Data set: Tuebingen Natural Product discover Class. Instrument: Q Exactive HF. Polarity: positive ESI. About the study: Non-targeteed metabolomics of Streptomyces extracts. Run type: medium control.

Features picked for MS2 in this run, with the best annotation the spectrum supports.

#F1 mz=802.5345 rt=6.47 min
67.0548(13) [C5H7+]
69.0704(4) [C5H9+]
71.0735(6)
79.0547(8) [C6H7+]
81.0703(16) [C6H9+]
86.0968(49) [C5H12N+]
93.0702(9) [C7H9+]
95.0859(11) [C7H11+]
105.0702(3)
107.0856(5) [C8H11+]
109.1014(5) [C8H13+]
121.1014(5) [C9H13+]
135.1164(3)
146.9816(100) [C2H5NaO4P+]
184.0731(8)
597.4871(12)
619.4685(49) [C32H69NaO7P+]
743.4588(7)
ID: [M+Na]+ of PC 36:5, C44H78NO8P.

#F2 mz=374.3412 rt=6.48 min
57.0705(16) [C4H9+]
71.0861(11) [C5H11+]
80.0879(1)
85.1014(3) [C6H13+]
90.8925(2)
91.0553(2) [C7H7+]
105.0700(2) [C8H9+]
107.0856(17) [C8H11+]
132.0802(2) [C9H10N+]
133.0648(27) [C9H9O+]
150.0913(22) [C9H12NO+]
374.3412(100) [C25H44NO+ precursor]
ID: Likely formula C25H43NO ([M+H]+, ion C25H44NO+). Class: Benzene and substituted derivatives.
Chance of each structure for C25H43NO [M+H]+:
  N-hexadecyl-2,4-dimethylbenzamide, CCCCCCCCCCCCCCCCNC(=O)c1ccc(C)cc1C: 0.13
  CCCCCCCCCCCCCCCCNC(=O)c1cc(C)cc(C)c1 (in silico): 0.04
  CCCCCCCCCCCCCCCCNC(=O)c1cccc(C)c1C (in silico): 0.04
  something else: 0.79

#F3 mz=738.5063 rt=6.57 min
55.0549(13) [C4H7+]
67.0548(63) [C5H7+]
69.0704(22) [C5H9+]
79.0547(33) [C6H7+]
81.0703(71) [C6H9+]
83.0860(12) [C6H11+]
91.0546(16) [C7H7+]
93.0702(43) [C7H9+]
95.0859(55) [C7H11+]
105.0700(11) [C8H9+]
107.0857(20) [C8H11+]
109.1014(23) [C8H13+]
119.0855(13) [C9H11+]
121.1011(27) [C9H13+]
123.1168(13) [C9H15+]
133.1013(12) [C10H13+]
135.1168(14) [C10H15+]
147.1165(7) [C11H15+]
149.1325(8) [C11H17+]
161.1325(8) [C12H17+]
263.2375(8) [C18H31O+]
597.4868(100)
ID: [M+H]+ of PE 36:5, C41H72NO8P (rule-based lipid annotation).

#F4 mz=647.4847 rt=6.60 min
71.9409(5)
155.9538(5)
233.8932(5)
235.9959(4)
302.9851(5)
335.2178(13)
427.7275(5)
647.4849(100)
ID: Not annotated.

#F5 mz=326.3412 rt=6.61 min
57.0705(22) [C4H9+]
71.0861(15) [C5H11+]
74.0606(3) [C3H8NO+]
85.1018(6) [C6H13+]
152.9272(3)
220.2387(7)
326.3415(100) [C21H44NO+ precursor]
ID: Likely formula C21H43NO ([M+H]+, ion C21H44NO+).
Chance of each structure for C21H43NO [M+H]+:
  N-icosylformamide, CCCCCCCCCCCCCCCCCCCCNC=O: 0.19
  something else: 0.81

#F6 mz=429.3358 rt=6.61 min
55.0549(10) [C4H7+]
57.0706(14) [C4H9+]
69.0704(53) [C5H9+]
71.0860(8) [C5H11+]
81.0705(8) [C6H9+]
83.0860(21) [C6H11+]
95.0859(10) [C7H11+]
97.1013(13) [C7H13+]
109.1015(6) [C8H13+]
111.1169(5) [C8H15+]
137.0598(6) [C8H9O2+]
141.0543(6) [C7H9O3+]
151.0751(19) [C9H11O2+]
165.0545(11) [C9H9O3+]
165.0906(7) [C10H13O2+]
167.0701(100) [C9H11O3+]
181.0855(6) [C10H13O3+]
193.0860(7) [C11H13O3+]
205.0859(9) [C12H13O3+]
207.1013(12) [C12H15O3+]
219.0214(16)
303.3275(6)
ID: Composition C28H45O3+; not identified further. Class: Prenol lipids.

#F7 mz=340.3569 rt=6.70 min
57.0705(7) [C4H9+]
66.0357(3)
74.0964(5) [C4H12N+]
75.9031(3)
83.0859(3) [C6H11+]
88.0760(20) [C4H10NO+]
99.1056(3)
102.0916(5) [C5H12NO+]
144.8367(4)
298.3459(3)
303.3176(4)
340.3573(100) [C22H46NO+ precursor]
ID: Likely formula C22H45NO ([M+H]+, ion C22H46NO+).
Chance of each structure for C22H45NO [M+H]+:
  Docosanamide, CCCCCCCCCCCCCCCCCCCCCC(N)=O: 0.10
  4-octadecylmorpholine, CCCCCCCCCCCCCCCCCCN1CCOCC1: 0.07
  something else: 0.83

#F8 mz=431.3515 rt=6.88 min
57.0705(27) [C4H9+]
69.0704(9) [C5H9+]
71.0861(22) [C5H11+]
81.0704(8) [C6H9+]
83.0860(7) [C6H11+]
85.1016(12) [C6H13+]
95.0859(8) [C7H11+]
137.0597(8) [C8H9O2+]
151.0753(30) [C9H11O2+]
165.0546(13) [C9H9O3+]
165.0908(11) [C10H13O2+]
167.0701(100) [C9H11O3+]
175.0752(5) [C11H11O2+]
177.0909(6) [C11H13O2+]
179.0701(8) [C10H11O3+]
181.0858(5) [C10H13O3+]
189.0909(9) [C12H13O2+]
193.0859(13) [C11H13O3+]
203.1065(8) [C13H15O2+]
207.1014(14) [C12H15O3+]
221.1170(6) [C13H17O3+]
431.3515(11) [C28H47O3+ precursor]
ID: Composition C28H47O3+; not identified further.
